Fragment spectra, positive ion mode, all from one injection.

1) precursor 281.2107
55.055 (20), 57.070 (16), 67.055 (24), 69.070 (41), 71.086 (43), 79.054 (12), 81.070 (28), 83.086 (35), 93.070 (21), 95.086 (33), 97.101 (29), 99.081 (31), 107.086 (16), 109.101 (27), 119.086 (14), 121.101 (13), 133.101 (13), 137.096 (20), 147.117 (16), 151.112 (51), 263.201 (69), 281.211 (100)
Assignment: Level 3: related to FA 18:3;O, with -CH2 (-14.0157 Da). Formula C17H28O3, [M+H]+. Most simply one CH2 fewer (demethylated form or lower homolog), position undetermined. Treat the relationship as a lead only. Retention 4.9 min.
Peak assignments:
  m/z 55.055 C4H7+
  m/z 57.070 C4H9+
  m/z 67.055 C5H7+
  m/z 69.070 C5H9+
  m/z 71.086 C5H11+
  m/z 79.054 C6H7+
  m/z 81.070 C6H9+
  m/z 83.086 C6H11+ (loss of C11H18O3)
  m/z 93.070 C7H9+ (loss of C10H20O3)
  m/z 95.086 C7H11+ (loss of C10H18O3)
  m/z 97.101 C7H13+ (loss of C10H16O3)
  m/z 99.081 C6H11O+ (loss of C11H18O2)
  m/z 107.086 C8H11+ (loss of C9H18O3)
  m/z 109.101 C8H13+ (loss of C9H16O3)
  m/z 119.086 C9H11+ (loss of C8H18O3)
  m/z 133.101 C10H13+ (loss of C7H16O3)
  m/z 137.096 C9H13O+ (loss of C8H16O2)
  m/z 147.117 C11H15+ (loss of C6H14O3)
  m/z 151.112 C10H15O+ (loss of C7H14O2)
  m/z 263.201 C17H27O2+ (loss of H2O)
  m/z 281.211 C17H29O3+ (precursor)

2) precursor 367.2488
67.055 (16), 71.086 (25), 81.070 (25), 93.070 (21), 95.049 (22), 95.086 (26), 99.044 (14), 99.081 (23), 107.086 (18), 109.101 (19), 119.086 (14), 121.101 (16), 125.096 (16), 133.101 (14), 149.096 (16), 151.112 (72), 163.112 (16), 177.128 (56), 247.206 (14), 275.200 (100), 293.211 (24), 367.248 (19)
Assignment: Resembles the [M+H-H2O]+ spectrum of FA 18:2;O3 (m/z 311.2217); the precursor differs by +C3H4O. That gives C21H35O5+. The link is tentative. Retention 4.9 min.
Peak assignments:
  m/z 67.055 C5H7+
  m/z 81.070 C6H9+
  m/z 93.070 C7H9+
  m/z 95.049 C6H7O+
  m/z 95.086 C7H11+
  m/z 107.086 C8H11+
  m/z 109.101 C8H13+
  m/z 119.086 C9H11+
  m/z 133.101 C10H13+
  m/z 149.096 C10H13O+
  m/z 151.112 C10H15O+
  m/z 163.112 C11H15O+
  m/z 177.128 C12H17O+ (loss of C9H18O4)
  m/z 275.200 C18H27O2+ (loss of C3H8O3)
  m/z 293.211 C18H29O3+ (loss of C3H6O2)
  m/z 367.248 C21H35O5+ (precursor)

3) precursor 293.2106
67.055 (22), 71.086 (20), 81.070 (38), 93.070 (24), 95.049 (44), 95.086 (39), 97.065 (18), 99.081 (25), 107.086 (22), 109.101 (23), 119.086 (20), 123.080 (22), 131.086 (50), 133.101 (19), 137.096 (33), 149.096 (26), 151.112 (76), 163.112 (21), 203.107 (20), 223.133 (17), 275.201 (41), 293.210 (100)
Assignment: Composition C18H29O3+; not identified further. Retention 4.9 min.
Peak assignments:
  m/z 67.055 C5H7+
  m/z 71.086 C5H11+
  m/z 81.070 C6H9+
  m/z 93.070 C7H9+
  m/z 95.049 C6H7O+ (loss of C12H22O2)
  m/z 95.086 C7H11+ (loss of C11H18O3)
  m/z 97.065 C6H9O+ (loss of C12H20O2)
  m/z 99.081 C6H11O+ (loss of C12H18O2)
  m/z 107.086 C8H11+ (loss of C10H18O3)
  m/z 109.101 C8H13+ (loss of C10H16O3)
  m/z 119.086 C9H11+ (loss of C9H18O3)
  m/z 131.086 C10H11+ (loss of C8H18O3)
  m/z 133.101 C10H13+ (loss of C8H16O3)
  m/z 137.096 C9H13O+ (loss of C9H16O2)
  m/z 149.096 C10H13O+ (loss of C8H16O2)
  m/z 151.112 C10H15O+ (loss of C8H14O2)
  m/z 163.112 C11H15O+ (loss of C7H14O2)
  m/z 223.133 C13H19O3+ (loss of C5H10)
  m/z 275.201 C18H27O2+ (loss of H2O)
  m/z 293.210 C18H29O3+ (precursor)

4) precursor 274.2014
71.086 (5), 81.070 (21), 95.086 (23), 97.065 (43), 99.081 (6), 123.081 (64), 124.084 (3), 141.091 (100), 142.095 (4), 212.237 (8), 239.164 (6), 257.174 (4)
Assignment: Composition C14H28NO4+; not identified further. Retention 4.7 min.
Peak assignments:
  m/z 71.086 C5H11+
  m/z 81.070 C6H9+ (loss of C8H19NO4)
  m/z 95.086 C7H11+ (loss of C7H17NO4)
  m/z 97.065 C6H9O+ (loss of C8H19NO3)
  m/z 99.081 C6H11O+ (loss of C8H17NO3)
  m/z 141.091 C8H13O2+ (loss of C6H15NO2)
  m/z 239.164 C14H23O3+ (loss of H2O + NH3)

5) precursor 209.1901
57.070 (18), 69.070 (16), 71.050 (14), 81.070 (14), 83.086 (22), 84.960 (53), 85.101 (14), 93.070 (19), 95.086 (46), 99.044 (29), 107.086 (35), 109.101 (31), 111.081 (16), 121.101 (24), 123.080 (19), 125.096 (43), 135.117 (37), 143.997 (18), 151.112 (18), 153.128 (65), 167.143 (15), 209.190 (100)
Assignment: Composition C14H25O+; not identified further. Retention 4.7 min.
Peak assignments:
  m/z 57.070 C4H9+ (loss of C10H16O)
  m/z 69.070 C5H9+ (loss of C9H16O)
  m/z 71.050 C4H7O+ (loss of C10H18)
  m/z 81.070 C6H9+ (loss of C8H16O)
  m/z 83.086 C6H11+ (loss of C8H14O)
  m/z 85.101 C6H13+ (loss of C8H12O)
  m/z 93.070 C7H9+ (loss of C7H16O)
  m/z 95.086 C7H11+ (loss of C7H14O)
  m/z 107.086 C8H11+ (loss of C6H14O)
  m/z 109.101 C8H13+ (loss of C6H12O)
  m/z 111.081 C7H11O+ (loss of C7H14)
  m/z 135.117 C10H15+ (loss of C4H10O)
  m/z 151.112 C10H15O+ (loss of C4H10)
  m/z 153.128 C10H17O+ (loss of C4H8)
  m/z 167.143 C11H19O+ (loss of C3H6)
  m/z 209.190 C14H25O+ (precursor)

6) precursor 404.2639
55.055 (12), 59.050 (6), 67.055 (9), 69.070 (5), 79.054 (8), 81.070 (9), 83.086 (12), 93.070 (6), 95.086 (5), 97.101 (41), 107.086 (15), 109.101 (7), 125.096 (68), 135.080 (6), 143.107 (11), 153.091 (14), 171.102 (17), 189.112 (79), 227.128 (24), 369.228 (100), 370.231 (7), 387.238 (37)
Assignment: C20H38NO7+; most likely C20H34O7 as [M+NH4]+. No structure assigned. Retention 4.9 min.
Peak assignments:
  m/z 55.055 C4H7+
  m/z 59.050 C3H7O+
  m/z 67.055 C5H7+
  m/z 69.070 C5H9+
  m/z 79.054 C6H7+
  m/z 81.070 C6H9+
  m/z 83.086 C6H11+
  m/z 93.070 C7H9+
  m/z 95.086 C7H11+
  m/z 97.101 C7H13+
  m/z 107.086 C8H11+
  m/z 109.101 C8H13+
  m/z 135.080 C9H11O+
  m/z 143.107 C8H15O2+
  m/z 153.091 C9H13O2+
  m/z 171.102 C9H15O3+
  m/z 189.112 C9H17O4+
  m/z 227.128 C12H19O4+ (loss of C8H19NO3)
  m/z 369.228 C20H33O6+ (loss of H2O + NH3)
  m/z 387.238 C20H35O7+ (loss of NH3)

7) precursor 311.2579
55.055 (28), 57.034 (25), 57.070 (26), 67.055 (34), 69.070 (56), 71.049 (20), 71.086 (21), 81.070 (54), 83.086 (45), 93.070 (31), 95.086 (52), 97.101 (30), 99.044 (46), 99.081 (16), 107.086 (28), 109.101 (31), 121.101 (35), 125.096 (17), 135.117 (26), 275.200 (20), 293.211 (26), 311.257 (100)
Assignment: Composition C19H35O3+; not identified further. Likely class: Glycerolipids. Retention 4.8 min.
Peak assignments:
  m/z 55.055 C4H7+
  m/z 57.034 C3H5O+
  m/z 57.070 C4H9+
  m/z 67.055 C5H7+
  m/z 69.070 C5H9+
  m/z 71.049 C4H7O+
  m/z 71.086 C5H11+
  m/z 81.070 C6H9+
  m/z 83.086 C6H11+
  m/z 93.070 C7H9+
  m/z 95.086 C7H11+
  m/z 97.101 C7H13+
  m/z 99.044 C5H7O2+
  m/z 99.081 C6H11O+
  m/z 107.086 C8H11+
  m/z 109.101 C8H13+
  m/z 135.117 C10H15+ (loss of C9H20O3)
  m/z 311.257 C19H35O3+ (precursor)

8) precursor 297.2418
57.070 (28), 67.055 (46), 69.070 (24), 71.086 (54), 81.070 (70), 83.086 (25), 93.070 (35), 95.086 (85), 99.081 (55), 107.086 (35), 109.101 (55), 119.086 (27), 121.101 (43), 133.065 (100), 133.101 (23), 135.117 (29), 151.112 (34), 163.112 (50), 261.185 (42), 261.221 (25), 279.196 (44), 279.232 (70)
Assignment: Composition C18H33O3+; not identified further. Retention 4.7 min.
Peak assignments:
  m/z 57.070 C4H9+
  m/z 67.055 C5H7+
  m/z 69.070 C5H9+
  m/z 71.086 C5H11+
  m/z 81.070 C6H9+
  m/z 83.086 C6H11+
  m/z 93.070 C7H9+
  m/z 95.086 C7H11+
  m/z 99.081 C6H11O+ (loss of C12H22O2)
  m/z 107.086 C8H11+ (loss of C10H22O3)
  m/z 109.101 C8H13+ (loss of C10H20O3)
  m/z 119.086 C9H11+ (loss of C9H22O3)
  m/z 133.065 C9H9O+ (loss of C9H24O2)
  m/z 133.101 C10H13+ (loss of C8H20O3)
  m/z 135.117 C10H15+ (loss of C8H18O3)
  m/z 151.112 C10H15O+ (loss of C8H18O2)
  m/z 163.112 C11H15O+ (loss of C7H18O2)
  m/z 261.221 C18H29O+ (loss of 2 H2O)
  m/z 279.232 C18H31O2+ (loss of H2O)

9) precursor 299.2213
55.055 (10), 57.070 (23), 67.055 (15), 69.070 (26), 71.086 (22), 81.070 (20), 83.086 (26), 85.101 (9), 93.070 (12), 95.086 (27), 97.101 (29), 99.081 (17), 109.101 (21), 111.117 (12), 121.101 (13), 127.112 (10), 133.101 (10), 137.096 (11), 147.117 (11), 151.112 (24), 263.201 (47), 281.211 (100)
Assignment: C17H31O4+; most likely C17H30O4 as [M+H]+. No structure assigned. Retention 4.9 min.
Peak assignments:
  m/z 55.055 C4H7+
  m/z 57.070 C4H9+
  m/z 67.055 C5H7+
  m/z 69.070 C5H9+
  m/z 71.086 C5H11+
  m/z 81.070 C6H9+
  m/z 83.086 C6H11+
  m/z 85.101 C6H13+
  m/z 93.070 C7H9+
  m/z 95.086 C7H11+
  m/z 97.101 C7H13+
  m/z 99.081 C6H11O+
  m/z 109.101 C8H13+ (loss of C9H18O4)
  m/z 111.117 C8H15+ (loss of C9H16O4)
  m/z 127.112 C8H15O+ (loss of C9H16O3)
  m/z 133.101 C10H13+ (loss of C7H18O4)
  m/z 137.096 C9H13O+ (loss of C8H18O3)
  m/z 147.117 C11H15+ (loss of C6H16O4)
  m/z 151.112 C10H15O+ (loss of C7H16O3)
  m/z 263.201 C17H27O2+ (loss of 2 H2O)
  m/z 281.211 C17H29O3+ (loss of H2O)

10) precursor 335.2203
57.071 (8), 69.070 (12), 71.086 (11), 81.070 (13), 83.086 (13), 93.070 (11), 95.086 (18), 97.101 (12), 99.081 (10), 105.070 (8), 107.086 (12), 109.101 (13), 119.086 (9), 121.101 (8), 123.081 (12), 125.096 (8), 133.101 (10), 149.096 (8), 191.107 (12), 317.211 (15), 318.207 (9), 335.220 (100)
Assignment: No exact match. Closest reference: FA 18:3;O2 ([M+H-H2O]+ 293.2111), shifted by +42.0106 (+C2H2O). That gives C20H31O4+. The formula is firmer than the structure. Retention 5.0 min.
Peak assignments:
  m/z 69.070 C5H9+
  m/z 81.070 C6H9+
  m/z 83.086 C6H11+
  m/z 93.070 C7H9+
  m/z 95.086 C7H11+
  m/z 97.101 C7H13+
  m/z 105.070 C8H9+
  m/z 107.086 C8H11+
  m/z 109.101 C8H13+
  m/z 119.086 C9H11+
  m/z 133.101 C10H13+
  m/z 149.096 C10H13O+ (loss of C10H18O3)
  m/z 191.107 C12H15O2+ (loss of C8H16O2)
  m/z 317.211 C20H29O3+ (loss of H2O)
  m/z 335.220 C20H31O4+ (precursor)

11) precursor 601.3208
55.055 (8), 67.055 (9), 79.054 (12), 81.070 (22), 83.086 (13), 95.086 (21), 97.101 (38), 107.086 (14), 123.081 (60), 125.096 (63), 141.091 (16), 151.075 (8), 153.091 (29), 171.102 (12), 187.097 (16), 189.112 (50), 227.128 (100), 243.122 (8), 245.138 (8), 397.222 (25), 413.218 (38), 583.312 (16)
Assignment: C30H49O12+; most likely C30H48O12 as [M+H]+. No structure assigned. Retention 4.8 min.
Peak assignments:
  m/z 55.055 C4H7+
  m/z 67.055 C5H7+
  m/z 79.054 C6H7+
  m/z 81.070 C6H9+
  m/z 83.086 C6H11+
  m/z 95.086 C7H11+
  m/z 97.101 C7H13+
  m/z 107.086 C8H11+
  m/z 141.091 C8H13O2+
  m/z 151.075 C9H11O2+
  m/z 153.091 C9H13O2+
  m/z 171.102 C9H15O3+
  m/z 187.097 C9H15O4+
  m/z 189.112 C9H17O4+
  m/z 227.128 C12H19O4+
  m/z 243.122 C12H19O5+
  m/z 245.138 C12H21O5+
  m/z 397.222 C21H33O7+
  m/z 413.218 C21H33O8+ (loss of C9H16O4)
  m/z 583.312 C30H47O11+ (loss of H2O)

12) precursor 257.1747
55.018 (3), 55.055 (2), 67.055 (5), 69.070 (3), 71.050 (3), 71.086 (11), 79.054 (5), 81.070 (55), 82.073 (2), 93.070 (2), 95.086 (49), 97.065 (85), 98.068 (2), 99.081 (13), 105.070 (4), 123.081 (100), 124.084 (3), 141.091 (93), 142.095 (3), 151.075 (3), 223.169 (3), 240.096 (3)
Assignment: Composition C14H25O4+; not identified further. Retention 4.7 min.
Peak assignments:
  m/z 67.055 C5H7+ (loss of C9H18O4)
  m/z 71.086 C5H11+ (loss of C9H14O4)
  m/z 79.054 C6H7+ (loss of C8H18O4)
  m/z 81.070 C6H9+ (loss of C8H16O4)
  m/z 95.086 C7H11+ (loss of C7H14O4)
  m/z 97.065 C6H9O+ (loss of C8H16O3)
  m/z 99.081 C6H11O+ (loss of C8H14O3)
  m/z 141.091 C8H13O2+ (loss of C6H12O2)

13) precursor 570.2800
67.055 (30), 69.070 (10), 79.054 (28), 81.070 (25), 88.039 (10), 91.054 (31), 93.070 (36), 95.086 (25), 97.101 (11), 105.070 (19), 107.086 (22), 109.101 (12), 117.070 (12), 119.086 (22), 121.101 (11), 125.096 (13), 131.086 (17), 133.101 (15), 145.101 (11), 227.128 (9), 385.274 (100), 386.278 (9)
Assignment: C28H44NO9P, [M+H]+: LPS 22:6 or an isomer (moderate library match). Double-bond position and branching are not determined. Retention 4.9 min.
Peak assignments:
  m/z 91.054 C7H7+
  m/z 93.070 C7H9+
  m/z 95.086 C7H11+
  m/z 105.070 C8H9+
  m/z 107.086 C8H11+
  m/z 109.101 C8H13+
  m/z 117.070 C9H9+
  m/z 119.086 C9H11+
  m/z 131.086 C10H11+
  m/z 133.101 C10H13+
  m/z 145.101 C11H13+
  m/z 385.274 C25H37O3+ (loss of C3H8NO6P)

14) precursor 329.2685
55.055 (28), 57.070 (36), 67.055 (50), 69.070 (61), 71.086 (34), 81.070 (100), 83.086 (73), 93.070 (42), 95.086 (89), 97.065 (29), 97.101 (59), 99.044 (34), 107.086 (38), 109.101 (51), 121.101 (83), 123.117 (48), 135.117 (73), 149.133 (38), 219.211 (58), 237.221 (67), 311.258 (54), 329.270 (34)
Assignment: [M+H]+ of MG 16:1, C19H36O4. Retention 4.9 min.
Peak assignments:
  m/z 55.055 C4H7+
  m/z 57.070 C4H9+
  m/z 67.055 C5H7+
  m/z 69.070 C5H9+
  m/z 71.086 C5H11+
  m/z 81.070 C6H9+
  m/z 83.086 C6H11+
  m/z 93.070 C7H9+
  m/z 95.086 C7H11+
  m/z 97.065 C6H9O+
  m/z 97.101 C7H13+
  m/z 99.044 C5H7O2+
  m/z 107.086 C8H11+
  m/z 109.101 C8H13+
  m/z 123.117 C9H15+
  m/z 135.117 C10H15+ (loss of C9H22O4)
  m/z 149.133 C11H17+ (loss of C8H20O4)
  m/z 219.211 C16H27+ (loss of C3H10O4)
  m/z 237.221 C16H29O+ (loss of C3H8O3)
  m/z 311.258 C19H35O3+ (loss of H2O)
  m/z 329.270 C19H37O4+ (precursor)

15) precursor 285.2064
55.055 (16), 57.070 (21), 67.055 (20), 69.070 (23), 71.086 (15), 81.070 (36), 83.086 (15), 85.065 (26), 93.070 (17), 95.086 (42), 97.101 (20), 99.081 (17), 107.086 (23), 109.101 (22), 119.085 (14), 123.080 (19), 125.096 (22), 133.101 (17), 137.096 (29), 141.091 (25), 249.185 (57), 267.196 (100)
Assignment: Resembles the [M+H-H2O]+ spectrum of FA 18:2;O3 (m/z 311.2217); the precursor differs by -C2H2. That gives C16H29O4+. The formula is firmer than the structure. Retention 4.6 min.
Peak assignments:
  m/z 55.055 C4H7+
  m/z 57.070 C4H9+
  m/z 67.055 C5H7+
  m/z 69.070 C5H9+
  m/z 71.086 C5H11+
  m/z 81.070 C6H9+
  m/z 83.086 C6H11+
  m/z 85.065 C5H9O+
  m/z 93.070 C7H9+ (loss of C9H20O4)
  m/z 95.086 C7H11+ (loss of C9H18O4)
  m/z 97.101 C7H13+ (loss of C9H16O4)
  m/z 99.081 C6H11O+ (loss of C10H18O3)
  m/z 107.086 C8H11+ (loss of C8H18O4)
  m/z 109.101 C8H13+ (loss of C8H16O4)
  m/z 119.085 C9H11+ (loss of C7H18O4)
  m/z 133.101 C10H13+ (loss of C6H16O4)
  m/z 137.096 C9H13O+ (loss of C7H16O3)
  m/z 249.185 C16H25O2+ (loss of 2 H2O)
  m/z 267.196 C16H27O3+ (loss of H2O)

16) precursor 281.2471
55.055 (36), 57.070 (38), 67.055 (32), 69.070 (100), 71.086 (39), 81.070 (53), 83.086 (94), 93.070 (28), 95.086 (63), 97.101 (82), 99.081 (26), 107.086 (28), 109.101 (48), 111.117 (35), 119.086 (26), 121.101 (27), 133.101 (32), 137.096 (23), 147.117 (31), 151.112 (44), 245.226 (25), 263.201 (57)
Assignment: Composition C18H33O2+; not identified further. Likely class: Fatty Acyls. Retention 4.9 min.
Peak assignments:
  m/z 55.055 C4H7+
  m/z 57.070 C4H9+
  m/z 67.055 C5H7+
  m/z 69.070 C5H9+
  m/z 71.086 C5H11+
  m/z 81.070 C6H9+
  m/z 83.086 C6H11+ (loss of C12H22O2)
  m/z 93.070 C7H9+ (loss of C11H24O2)
  m/z 95.086 C7H11+ (loss of C11H22O2)
  m/z 97.101 C7H13+ (loss of C11H20O2)
  m/z 99.081 C6H11O+ (loss of C12H22O)
  m/z 107.086 C8H11+ (loss of C10H22O2)
  m/z 109.101 C8H13+ (loss of C10H20O2)
  m/z 111.117 C8H15+ (loss of C10H18O2)
  m/z 119.086 C9H11+ (loss of C9H22O2)
  m/z 133.101 C10H13+ (loss of C8H20O2)
  m/z 137.096 C9H13O+ (loss of C9H20O)
  m/z 147.117 C11H15+ (loss of C7H18O2)
  m/z 151.112 C10H15O+ (loss of C8H18O)
  m/z 245.226 C18H29+ (loss of 2 H2O)

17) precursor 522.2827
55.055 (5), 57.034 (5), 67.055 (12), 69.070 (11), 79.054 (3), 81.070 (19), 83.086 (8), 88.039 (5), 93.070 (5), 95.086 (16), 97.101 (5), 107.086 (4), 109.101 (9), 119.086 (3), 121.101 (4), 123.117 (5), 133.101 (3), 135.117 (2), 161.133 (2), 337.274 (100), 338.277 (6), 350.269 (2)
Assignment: Composition C24H45NO9P+; not identified further. Likely class: Glycerophospholipids. Retention 4.9 min.
Peak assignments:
  m/z 55.055 C4H7+
  m/z 57.034 C3H5O+
  m/z 67.055 C5H7+
  m/z 69.070 C5H9+
  m/z 81.070 C6H9+
  m/z 83.086 C6H11+
  m/z 88.039 C3H6NO2+
  m/z 93.070 C7H9+
  m/z 95.086 C7H11+
  m/z 97.101 C7H13+
  m/z 107.086 C8H11+
  m/z 109.101 C8H13+
  m/z 123.117 C9H15+
  m/z 337.274 C21H37O3+ (loss of C3H8NO6P)

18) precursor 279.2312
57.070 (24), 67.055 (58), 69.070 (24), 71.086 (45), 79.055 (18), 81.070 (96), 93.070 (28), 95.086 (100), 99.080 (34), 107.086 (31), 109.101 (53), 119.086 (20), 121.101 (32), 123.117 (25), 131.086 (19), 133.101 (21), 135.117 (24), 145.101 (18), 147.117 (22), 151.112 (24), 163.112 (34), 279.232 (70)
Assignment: Composition C18H31O2+; not identified further. Retention 4.7 min.
Peak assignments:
  m/z 57.070 C4H9+
  m/z 67.055 C5H7+
  m/z 69.070 C5H9+
  m/z 71.086 C5H11+
  m/z 79.055 C6H7+
  m/z 81.070 C6H9+ (loss of C12H22O2)
  m/z 93.070 C7H9+ (loss of C11H22O2)
  m/z 95.086 C7H11+ (loss of C11H20O2)
  m/z 99.080 C6H11O+ (loss of C12H20O)
  m/z 107.086 C8H11+ (loss of C10H20O2)
  m/z 109.101 C8H13+ (loss of C10H18O2)
  m/z 119.086 C9H11+ (loss of C9H20O2)
  m/z 123.117 C9H15+ (loss of C9H16O2)
  m/z 131.086 C10H11+ (loss of C8H20O2)
  m/z 133.101 C10H13+ (loss of C8H18O2)
  m/z 135.117 C10H15+ (loss of C8H16O2)
  m/z 145.101 C11H13+ (loss of C7H18O2)
  m/z 147.117 C11H15+ (loss of C7H16O2)
  m/z 151.112 C10H15O+ (loss of C8H16O)
  m/z 163.112 C11H15O+ (loss of C7H16O)
  m/z 279.232 C18H31O2+ (precursor)

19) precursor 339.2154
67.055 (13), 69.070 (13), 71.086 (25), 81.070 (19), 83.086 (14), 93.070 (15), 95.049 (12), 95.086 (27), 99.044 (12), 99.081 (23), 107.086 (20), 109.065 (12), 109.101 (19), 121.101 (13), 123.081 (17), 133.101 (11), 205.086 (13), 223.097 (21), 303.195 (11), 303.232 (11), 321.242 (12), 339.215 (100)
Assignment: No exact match. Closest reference: FA 18:3;O ([M+H]+ 295.2268), shifted by +43.9898 (+CO2). That gives C19H30O5 ([M+H]+). The scaffold is a hypothesis. Retention 4.6 min.
Peak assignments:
  m/z 67.055 C5H7+
  m/z 69.070 C5H9+
  m/z 71.086 C5H11+
  m/z 81.070 C6H9+
  m/z 83.086 C6H11+
  m/z 93.070 C7H9+
  m/z 95.049 C6H7O+
  m/z 95.086 C7H11+
  m/z 99.044 C5H7O2+
  m/z 99.081 C6H11O+
  m/z 107.086 C8H11+
  m/z 109.101 C8H13+
  m/z 133.101 C10H13+
  m/z 339.215 C19H31O5+ (precursor)

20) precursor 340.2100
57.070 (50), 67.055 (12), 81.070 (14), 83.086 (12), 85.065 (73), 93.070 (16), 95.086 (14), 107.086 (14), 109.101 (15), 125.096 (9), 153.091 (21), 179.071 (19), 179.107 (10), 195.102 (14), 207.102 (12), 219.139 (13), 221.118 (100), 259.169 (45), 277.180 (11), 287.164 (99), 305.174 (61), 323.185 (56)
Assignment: C18H30NO5+; most likely C18H26O5 as [M+NH4]+. No structure assigned. Retention 4.9 min.
Peak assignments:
  m/z 57.070 C4H9+
  m/z 67.055 C5H7+
  m/z 81.070 C6H9+
  m/z 83.086 C6H11+
  m/z 85.065 C5H9O+
  m/z 93.070 C7H9+
  m/z 95.086 C7H11+
  m/z 107.086 C8H11+
  m/z 109.101 C8H13+
  m/z 153.091 C9H13O2+ (loss of C9H17NO3)
  m/z 179.071 C10H11O3+ (loss of C8H19NO2)
  m/z 179.107 C11H15O2+ (loss of C7H15NO3)
  m/z 195.102 C11H15O3+ (loss of C7H15NO2)
  m/z 207.102 C12H15O3+ (loss of C6H15NO2)
  m/z 219.139 C14H19O2+ (loss of C4H11NO3)
  m/z 221.118 C13H17O3+ (loss of C5H13NO2)
  m/z 259.169 C17H23O2+ (loss of CH7NO3)
  m/z 277.180 C17H25O3+ (loss of CH5NO2)
  m/z 287.164 C18H23O3+ (loss of 2 H2O + NH3)
  m/z 305.174 C18H25O4+ (loss of H2O + NH3)
  m/z 323.185 C18H27O5+ (loss of NH3)

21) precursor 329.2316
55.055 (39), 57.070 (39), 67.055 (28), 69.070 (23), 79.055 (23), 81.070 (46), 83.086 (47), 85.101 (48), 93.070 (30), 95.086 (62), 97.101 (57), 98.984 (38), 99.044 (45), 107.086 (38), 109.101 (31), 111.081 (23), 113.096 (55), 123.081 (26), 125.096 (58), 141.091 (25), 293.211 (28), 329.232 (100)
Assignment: Level 3: related to FA 18:2;O, with +O2 (+31.9898 Da). Ion C18H33O5+, neutral C18H32O5. The formula is firmer than the structure. Retention 4.7 min.
Peak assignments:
  m/z 55.055 C4H7+
  m/z 57.070 C4H9+
  m/z 67.055 C5H7+
  m/z 69.070 C5H9+
  m/z 79.055 C6H7+
  m/z 81.070 C6H9+
  m/z 83.086 C6H11+
  m/z 85.101 C6H13+
  m/z 93.070 C7H9+
  m/z 95.086 C7H11+
  m/z 97.101 C7H13+
  m/z 99.044 C5H7O2+
  m/z 107.086 C8H11+
  m/z 109.101 C8H13+
  m/z 111.081 C7H11O+
  m/z 141.091 C8H13O2+ (loss of C10H20O3)
  m/z 293.211 C18H29O3+ (loss of 2 H2O)
  m/z 329.232 C18H33O5+ (precursor)

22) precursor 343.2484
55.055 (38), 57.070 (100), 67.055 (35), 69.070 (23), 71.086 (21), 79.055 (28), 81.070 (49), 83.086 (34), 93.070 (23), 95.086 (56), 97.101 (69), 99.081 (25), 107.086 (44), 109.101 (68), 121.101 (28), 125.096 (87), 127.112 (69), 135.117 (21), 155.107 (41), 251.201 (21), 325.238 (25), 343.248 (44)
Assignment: Level 3: related to FA 18:2;O, with +CH2O2 (+46.0055 Da). So [M+H]+ of C19H34O5. The link is tentative. Retention 4.9 min.
Peak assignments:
  m/z 55.055 C4H7+
  m/z 57.070 C4H9+
  m/z 67.055 C5H7+
  m/z 69.070 C5H9+
  m/z 71.086 C5H11+
  m/z 79.055 C6H7+
  m/z 81.070 C6H9+
  m/z 83.086 C6H11+
  m/z 93.070 C7H9+
  m/z 95.086 C7H11+
  m/z 97.101 C7H13+
  m/z 99.081 C6H11O+
  m/z 107.086 C8H11+
  m/z 109.101 C8H13+
  m/z 135.117 C10H15+
  m/z 155.107 C9H15O2+ (loss of C10H20O3)
  m/z 325.238 C19H33O4+ (loss of H2O)
  m/z 343.248 C19H35O5+ (precursor)

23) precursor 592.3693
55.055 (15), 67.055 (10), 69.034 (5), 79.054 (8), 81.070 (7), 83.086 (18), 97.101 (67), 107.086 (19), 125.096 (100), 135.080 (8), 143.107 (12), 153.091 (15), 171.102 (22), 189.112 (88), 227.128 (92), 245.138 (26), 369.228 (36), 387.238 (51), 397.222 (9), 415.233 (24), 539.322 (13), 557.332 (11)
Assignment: C29H54NO11+; most likely C29H50O11 as [M+NH4]+. No structure assigned. Retention 4.8 min.
Peak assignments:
  m/z 55.055 C4H7+
  m/z 67.055 C5H7+
  m/z 69.034 C4H5O+
  m/z 79.054 C6H7+
  m/z 81.070 C6H9+
  m/z 83.086 C6H11+
  m/z 97.101 C7H13+
  m/z 107.086 C8H11+
  m/z 135.080 C9H11O+
  m/z 143.107 C8H15O2+
  m/z 153.091 C9H13O2+
  m/z 171.102 C9H15O3+
  m/z 189.112 C9H17O4+
  m/z 227.128 C12H19O4+
  m/z 245.138 C12H21O5+
  m/z 369.228 C20H33O6+
  m/z 387.238 C20H35O7+
  m/z 415.233 C21H35O8+ (loss of C8H19NO3)
  m/z 539.322 C29H47O9+ (loss of 2 H2O + NH3)
  m/z 557.332 C29H49O10+ (loss of H2O + NH3)

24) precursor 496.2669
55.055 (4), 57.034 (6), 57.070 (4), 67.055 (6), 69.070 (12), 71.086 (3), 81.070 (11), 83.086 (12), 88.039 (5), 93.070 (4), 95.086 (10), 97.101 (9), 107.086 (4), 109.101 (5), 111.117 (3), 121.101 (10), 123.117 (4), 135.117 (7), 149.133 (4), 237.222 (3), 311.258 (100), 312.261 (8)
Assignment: Composition C22H43NO9P+; not identified further. Retention 4.8 min.
Peak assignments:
  m/z 55.055 C4H7+
  m/z 57.034 C3H5O+
  m/z 67.055 C5H7+
  m/z 69.070 C5H9+
  m/z 81.070 C6H9+
  m/z 83.086 C6H11+
  m/z 88.039 C3H6NO2+
  m/z 93.070 C7H9+
  m/z 95.086 C7H11+
  m/z 97.101 C7H13+
  m/z 107.086 C8H11+
  m/z 109.101 C8H13+
  m/z 135.117 C10H15+
  m/z 311.258 C19H35O3+ (loss of C3H8NO6P)

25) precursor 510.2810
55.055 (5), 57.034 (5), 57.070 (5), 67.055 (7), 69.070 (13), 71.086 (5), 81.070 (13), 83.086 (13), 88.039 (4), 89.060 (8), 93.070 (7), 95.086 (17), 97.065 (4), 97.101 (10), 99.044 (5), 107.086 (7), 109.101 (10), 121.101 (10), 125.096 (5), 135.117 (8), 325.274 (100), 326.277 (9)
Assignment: Composition C23H45NO9P+; not identified further. Retention 5.0 min.
Peak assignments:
  m/z 55.055 C4H7+
  m/z 57.034 C3H5O+
  m/z 57.070 C4H9+
  m/z 67.055 C5H7+
  m/z 69.070 C5H9+
  m/z 71.086 C5H11+
  m/z 81.070 C6H9+
  m/z 83.086 C6H11+
  m/z 89.060 C4H9O2+
  m/z 93.070 C7H9+
  m/z 95.086 C7H11+
  m/z 97.101 C7H13+
  m/z 99.044 C5H7O2+
  m/z 107.086 C8H11+
  m/z 109.101 C8H13+
  m/z 135.117 C10H15+
  m/z 325.274 C20H37O3+ (loss of C3H8NO6P)

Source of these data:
Source: Homo sapiens
Instrument: Q Exactive
Clinical group: healthy
Material: vagina
Method: C18 positive ESI, Q Exactive
Extract: ethanol-water (9:1)
Title: Amerindians UrbanizationGradient
Repository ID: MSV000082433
